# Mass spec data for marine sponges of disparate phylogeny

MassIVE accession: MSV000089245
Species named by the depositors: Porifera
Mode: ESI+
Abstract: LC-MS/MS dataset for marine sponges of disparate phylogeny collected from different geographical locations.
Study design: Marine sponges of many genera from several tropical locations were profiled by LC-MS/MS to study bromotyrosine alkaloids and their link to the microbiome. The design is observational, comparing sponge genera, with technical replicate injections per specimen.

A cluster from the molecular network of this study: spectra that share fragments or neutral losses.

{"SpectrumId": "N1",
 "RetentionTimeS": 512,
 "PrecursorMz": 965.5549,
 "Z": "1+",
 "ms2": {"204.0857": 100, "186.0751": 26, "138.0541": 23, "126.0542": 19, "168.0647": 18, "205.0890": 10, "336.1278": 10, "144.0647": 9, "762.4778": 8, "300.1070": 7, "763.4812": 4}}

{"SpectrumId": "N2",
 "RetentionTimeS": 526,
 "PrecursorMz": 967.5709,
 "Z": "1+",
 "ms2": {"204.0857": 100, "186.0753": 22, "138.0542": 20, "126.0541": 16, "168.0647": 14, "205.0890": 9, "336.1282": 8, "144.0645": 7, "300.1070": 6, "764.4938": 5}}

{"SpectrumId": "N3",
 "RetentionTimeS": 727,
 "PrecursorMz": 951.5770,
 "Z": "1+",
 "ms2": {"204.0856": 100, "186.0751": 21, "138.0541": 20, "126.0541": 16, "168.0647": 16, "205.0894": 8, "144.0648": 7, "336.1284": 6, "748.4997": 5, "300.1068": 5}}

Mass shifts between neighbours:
N1 = N3 +O -H2 (13.9778)
N2 = N1 +H2 (2.0160)

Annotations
N1: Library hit: Sarasinoside N; C50H80N2O16; [M+H]+; CC(=O)NC1C(OC2COC(OC3CCC4(C)C5=C(CCC4C3(C)C)C3CCC(C(C)CC(=O)C=C(C)C)C3(C)CC5)C(OC3OC(CO)C(O)C(O)C3NC(C)=O)C2O)OC(CO)C(O)C1O. Stereochemistry is not determined. Class: Lipids and lipid-like molecules / Prenol lipids.
N3: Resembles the [M+H]+ spectrum of Sarasinoside N (CC(=O)NC1C(OC2COC(OC3CCC4(C)C5=C(CCC4C3(C)C)C3CCC(C(C)CC(=O)C=C(C)C)C3(C)CC5)C(OC3OC(CO)C(O)C(O)C3NC(C)=O)C2O)OC(CO)C(O)C1O, m/z 965.5581); the precursor differs by +H2 -O. Formula C50H82N2O15, [M+H]+. Probably a carbonyl reduced to CH2; the site is not known.
N2: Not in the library, but it fragments like Sarasinoside N (CC(=O)NC1C(OC2COC(OC3CCC4(C)C5=C(CCC4C3(C)C)C3CCC(C(C)CC(=O)C=C(C)C)C3(C)CC5)C(OC3OC(CO)C(O)C(O)C3NC(C)=O)C2O)OC(CO)C(O)C1O) offset by +2.0157 = +H2. So [M+H]+ of C50H82N2O16.
